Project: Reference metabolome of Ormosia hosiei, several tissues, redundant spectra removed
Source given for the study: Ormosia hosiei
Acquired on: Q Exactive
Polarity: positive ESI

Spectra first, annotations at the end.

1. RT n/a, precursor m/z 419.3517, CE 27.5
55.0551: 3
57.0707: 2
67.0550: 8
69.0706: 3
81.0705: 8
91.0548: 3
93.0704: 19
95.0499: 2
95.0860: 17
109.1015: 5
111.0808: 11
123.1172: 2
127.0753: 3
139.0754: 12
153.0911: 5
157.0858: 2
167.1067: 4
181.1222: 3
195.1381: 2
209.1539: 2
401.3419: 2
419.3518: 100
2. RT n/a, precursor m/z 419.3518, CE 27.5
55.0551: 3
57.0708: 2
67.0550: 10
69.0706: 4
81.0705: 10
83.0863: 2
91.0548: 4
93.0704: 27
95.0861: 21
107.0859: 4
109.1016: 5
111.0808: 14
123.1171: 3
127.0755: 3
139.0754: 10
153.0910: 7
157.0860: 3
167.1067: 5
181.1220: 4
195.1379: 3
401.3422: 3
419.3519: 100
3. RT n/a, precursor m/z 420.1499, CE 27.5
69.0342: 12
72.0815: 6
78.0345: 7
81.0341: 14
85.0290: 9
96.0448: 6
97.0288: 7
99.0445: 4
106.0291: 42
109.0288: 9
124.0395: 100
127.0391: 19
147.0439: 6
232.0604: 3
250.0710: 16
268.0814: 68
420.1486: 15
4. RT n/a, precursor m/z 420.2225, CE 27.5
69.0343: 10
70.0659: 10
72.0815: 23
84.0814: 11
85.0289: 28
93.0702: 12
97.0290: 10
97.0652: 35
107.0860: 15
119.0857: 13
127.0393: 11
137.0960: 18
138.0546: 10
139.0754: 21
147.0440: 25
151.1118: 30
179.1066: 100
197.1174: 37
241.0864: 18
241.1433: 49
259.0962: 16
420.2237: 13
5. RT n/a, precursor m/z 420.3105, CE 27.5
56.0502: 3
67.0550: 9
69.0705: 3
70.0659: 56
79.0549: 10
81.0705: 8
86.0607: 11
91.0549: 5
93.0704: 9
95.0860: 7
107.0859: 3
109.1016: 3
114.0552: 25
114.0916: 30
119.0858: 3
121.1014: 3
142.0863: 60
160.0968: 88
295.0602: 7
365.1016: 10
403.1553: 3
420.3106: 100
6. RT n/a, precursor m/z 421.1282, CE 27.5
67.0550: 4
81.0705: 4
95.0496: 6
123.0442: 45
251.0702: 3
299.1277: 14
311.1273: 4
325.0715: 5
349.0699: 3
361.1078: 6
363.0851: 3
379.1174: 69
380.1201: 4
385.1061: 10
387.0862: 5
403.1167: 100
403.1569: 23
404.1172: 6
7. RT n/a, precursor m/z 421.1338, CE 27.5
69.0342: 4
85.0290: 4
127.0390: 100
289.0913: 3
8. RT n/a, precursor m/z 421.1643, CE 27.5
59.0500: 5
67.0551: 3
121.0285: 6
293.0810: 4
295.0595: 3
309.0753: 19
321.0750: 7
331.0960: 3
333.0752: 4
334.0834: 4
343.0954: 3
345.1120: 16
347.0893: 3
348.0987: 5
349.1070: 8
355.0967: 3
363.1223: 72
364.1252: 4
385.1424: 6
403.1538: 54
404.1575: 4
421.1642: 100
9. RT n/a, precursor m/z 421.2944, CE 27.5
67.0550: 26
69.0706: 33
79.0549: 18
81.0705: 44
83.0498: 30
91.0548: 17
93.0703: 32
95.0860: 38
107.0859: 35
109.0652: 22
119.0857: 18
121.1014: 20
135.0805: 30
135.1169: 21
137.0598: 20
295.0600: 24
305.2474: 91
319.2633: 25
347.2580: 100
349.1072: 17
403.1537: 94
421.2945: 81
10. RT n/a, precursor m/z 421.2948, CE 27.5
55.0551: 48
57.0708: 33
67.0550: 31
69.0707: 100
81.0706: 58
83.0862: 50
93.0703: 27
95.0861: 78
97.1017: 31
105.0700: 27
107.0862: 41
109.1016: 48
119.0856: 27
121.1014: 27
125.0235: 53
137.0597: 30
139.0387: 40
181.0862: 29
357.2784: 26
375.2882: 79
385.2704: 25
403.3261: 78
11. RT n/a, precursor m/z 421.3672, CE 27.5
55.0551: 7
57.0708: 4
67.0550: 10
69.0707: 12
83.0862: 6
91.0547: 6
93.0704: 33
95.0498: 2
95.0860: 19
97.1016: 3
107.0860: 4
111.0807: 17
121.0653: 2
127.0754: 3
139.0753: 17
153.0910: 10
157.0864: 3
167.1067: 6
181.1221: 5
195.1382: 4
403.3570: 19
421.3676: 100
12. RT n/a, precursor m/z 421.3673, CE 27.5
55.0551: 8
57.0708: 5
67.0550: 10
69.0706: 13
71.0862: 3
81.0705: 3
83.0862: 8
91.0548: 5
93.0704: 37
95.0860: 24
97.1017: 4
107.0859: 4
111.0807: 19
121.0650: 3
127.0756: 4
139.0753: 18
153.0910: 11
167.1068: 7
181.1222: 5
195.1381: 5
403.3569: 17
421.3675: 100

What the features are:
1 (419.3517): Composition C27H47O3+; not identified further.
Peak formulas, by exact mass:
- 55.0551 C4H7+
- 57.0707 C4H9+
- 67.0550 C5H7+
- 69.0706 C5H9+
- 81.0705 C6H9+
- 91.0548 C7H7+
- 93.0704 C7H9+
- 95.0499 C6H7O+
- 95.0860 C7H11+
- 109.1015 C8H13+
- 111.0808 C7H11O+
- 123.1172 C9H15+
- 127.0753 C7H11O2+
- 139.0754 C8H11O2+
- 153.0911 C9H13O2+
- 157.0858 C8H13O3+
- 167.1067 C10H15O2+
- 181.1222 C11H17O2+
- 195.1381 C12H19O2+
- 209.1539 C13H21O2+
- 401.3419 C27H45O2+ (loss of H2O)
- 419.3518 C27H47O3+ (precursor)
2 (419.3518): Composition C27H47O3+; not identified further.
Peak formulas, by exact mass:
- 55.0551 C4H7+
- 57.0708 C4H9+
- 67.0550 C5H7+
- 69.0706 C5H9+
- 81.0705 C6H9+
- 83.0863 C6H11+
- 91.0548 C7H7+
- 93.0704 C7H9+
- 95.0861 C7H11+
- 107.0859 C8H11+
- 109.1016 C8H13+
- 111.0808 C7H11O+
- 123.1171 C9H15+
- 127.0755 C7H11O2+
- 139.0754 C8H11O2+
- 153.0910 C9H13O2+
- 157.0860 C8H13O3+
- 167.1067 C10H15O2+
- 181.1220 C11H17O2+
- 195.1379 C12H19O2+
- 401.3422 C27H45O2+ (loss of H2O)
- 419.3519 C27H47O3+ (precursor)
3 (420.1499): Likely formula C17H25NO11 ([M+H]+, ion C17H26NO11+). Likely class: Fatty Acyls.
Peak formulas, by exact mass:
- 69.0342 C4H5O+
- 72.0815 C4H10N+
- 78.0345 C5H4N+
- 81.0341 C5H5O+
- 85.0290 C4H5O2+
- 96.0448 C5H6NO+
- 97.0288 C5H5O2+
- 106.0291 C6H4NO+
- 109.0288 C6H5O2+
- 124.0395 C6H6NO2+
- 127.0391 C6H7O3+
- 147.0439 C9H7O2+
- 268.0814 C12H14NO6+ (loss of C5H12O5)
- 420.1486 C17H26NO11+ (precursor)
Structure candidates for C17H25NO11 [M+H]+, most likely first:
- O=C(OCC1OC(OCC(O)C(O)C(O)CO)C(O)C(O)C1O)c1cccnc1 (in silico), p=0.16
- O=C(OCC1OC(OC(C(O)CO)C(O)CO)C(O)C(O)C1O)c1cccnc1 (in silico), p=0.03
- O=C(OCC1OC(OC(CO)C(O)C(O)CO)C(O)C(O)C1O)c1cccnc1 (in silico), p=0.03
- not listed, p=0.78
4 (420.2225): Composition C19H34NO9+; not identified further.
Peak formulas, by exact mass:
- 69.0343 C4H5O+
- 85.0289 C4H5O2+
- 93.0702 C7H9+
- 97.0290 C5H5O2+
- 97.0652 C6H9O+
- 107.0860 C8H11+
- 119.0857 C9H11+
- 127.0393 C6H7O3+
- 137.0960 C9H13O+
- 139.0754 C8H11O2+
- 147.0440 C9H7O2+
- 151.1118 C10H15O+
- 179.1066 C11H15O2+
- 197.1174 C11H17O3+
- 241.1433 C13H21O4+ (loss of C6H13NO5)
- 420.2237 C19H34NO9+ (precursor)
5 (420.3105): Likely formula C25H41NO4 ([M+H]+, ion C25H42NO4+). Likely class: Carboxylic acids and derivatives.
Peak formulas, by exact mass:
- 67.0550 C5H7+
- 70.0659 C4H8N+
- 79.0549 C6H7+
- 81.0705 C6H9+
- 86.0607 C4H8NO+
- 91.0549 C7H7+
- 93.0704 C7H9+
- 95.0860 C7H11+
- 114.0552 C5H8NO2+
- 114.0916 C6H12NO+
- 142.0863 C7H12NO2+
- 160.0968 C7H14NO3+
- 420.3106 C25H42NO4+ (precursor)
6 (421.1282): Tentative composition C24H21O7+.
Peak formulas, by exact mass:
- 81.0705 C6H9+
- 95.0496 C6H7O+
- 123.0442 C7H7O2+
- 325.0715 C18H13O6+ (loss of C6H8O)
- 361.1078 C22H17O5+ (loss of C2H4O2)
- 379.1174 C22H19O6+ (loss of C2H2O)
- 385.1061 C24H17O5+ (loss of 2 H2O)
- 387.0862 C23H15O6+ (loss of CH6O)
- 403.1167 C24H19O6+ (loss of H2O)
7 (421.1338): [M+H]+ of C17H24O12; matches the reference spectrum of Cc1occc(=O)c1OC1OC(COC2OCC(O)(CO)C2O)C(O)C(O)C1O. A positional isomer or stereoisomer could give the same spectrum.
Peak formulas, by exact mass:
- 69.0342 C4H5O+
- 85.0290 C4H5O2+
- 127.0390 C6H7O3+
8 (421.1643): Likely formula C25H24O6 ([M+H]+, ion C25H25O6+).
Peak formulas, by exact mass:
- 59.0500 C3H7O+
- 121.0285 C7H5O2+
- 293.0810 C18H13O4+ (loss of C7H12O2)
- 295.0595 C17H11O5+ (loss of C8H14O)
- 309.0753 C18H13O5+ (loss of C7H12O)
- 321.0750 C19H13O5+ (loss of C6H12O)
- 331.0960 C21H15O4+ (loss of C4H10O2)
- 333.0752 C20H13O5+ (loss of C5H12O)
- 345.1120 C22H17O4+ (loss of C3H8O2)
- 349.1070 C21H17O5+ (loss of C4H8O)
- 355.0967 C23H15O4+ (loss of C2H10O2)
- 363.1223 C22H19O5+ (loss of C3H6O)
- 385.1424 C25H21O4+ (loss of 2 H2O)
- 403.1538 C25H23O5+ (loss of H2O)
- 421.1642 C25H25O6+ (precursor)
9 (421.2944): Composition C25H41O5+; not identified further.
Peak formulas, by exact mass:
- 67.0550 C5H7+
- 69.0706 C5H9+
- 79.0549 C6H7+
- 81.0705 C6H9+
- 83.0498 C5H7O+
- 91.0548 C7H7+
- 93.0703 C7H9+
- 95.0860 C7H11+
- 107.0859 C8H11+
- 109.0652 C7H9O+
- 119.0857 C9H11+
- 121.1014 C9H13+
- 135.0805 C9H11O+
- 135.1169 C10H15+
- 137.0598 C8H9O2+
- 305.2474 C20H33O2+ (loss of C5H8O3)
- 319.2633 C21H35O2+ (loss of C4H6O3)
- 347.2580 C22H35O3+ (loss of C3H6O2)
- 421.2945 C25H41O5+ (precursor)
10 (421.2948): Composition C25H41O5+; not identified further.
Peak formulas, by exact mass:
- 55.0551 C4H7+
- 57.0708 C4H9+
- 67.0550 C5H7+
- 69.0707 C5H9+
- 81.0706 C6H9+
- 83.0862 C6H11+
- 93.0703 C7H9+
- 95.0861 C7H11+
- 97.1017 C7H13+
- 105.0700 C8H9+
- 107.0862 C8H11+
- 109.1016 C8H13+
- 119.0856 C9H11+
- 121.1014 C9H13+
- 125.0235 C6H5O3+
- 137.0597 C8H9O2+
- 139.0387 C7H7O3+
- 181.0862 C10H13O3+
- 357.2784 C24H37O2+ (loss of CH2O2 + H2O)
11 (421.3672): Composition C27H49O3+; not identified further.
Peak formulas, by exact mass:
- 55.0551 C4H7+
- 57.0708 C4H9+
- 67.0550 C5H7+
- 69.0707 C5H9+
- 83.0862 C6H11+
- 91.0547 C7H7+
- 93.0704 C7H9+
- 95.0498 C6H7O+
- 95.0860 C7H11+
- 97.1016 C7H13+
- 107.0860 C8H11+
- 111.0807 C7H11O+
- 121.0653 C8H9O+
- 127.0754 C7H11O2+
- 139.0753 C8H11O2+
- 153.0910 C9H13O2+
- 157.0864 C8H13O3+
- 167.1067 C10H15O2+
- 181.1221 C11H17O2+
- 195.1382 C12H19O2+
- 403.3570 C27H47O2+ (loss of H2O)
- 421.3676 C27H49O3+ (precursor)
12 (421.3673): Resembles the [M+H]+ spectrum of tCFA15 (CC1=C(CCCCCCCCCCCCCCCO)C(C)(C)CCC1=O, m/z 365.3414); the precursor differs by +C3H4O. Ion C27H49O3+, neutral C27H48O3. The formula is firmer than the structure.
Peak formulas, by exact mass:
- 55.0551 C4H7+
- 57.0708 C4H9+
- 67.0550 C5H7+
- 69.0706 C5H9+
- 71.0862 C5H11+
- 81.0705 C6H9+
- 83.0862 C6H11+
- 91.0548 C7H7+
- 93.0704 C7H9+
- 95.0860 C7H11+
- 97.1017 C7H13+
- 107.0859 C8H11+
- 111.0807 C7H11O+
- 139.0753 C8H11O2+
- 153.0910 C9H13O2+
- 167.1068 C10H15O2+
- 181.1222 C11H17O2+
- 195.1381 C12H19O2+
- 403.3569 C27H47O2+ (loss of H2O)
- 421.3675 C27H49O3+ (precursor)
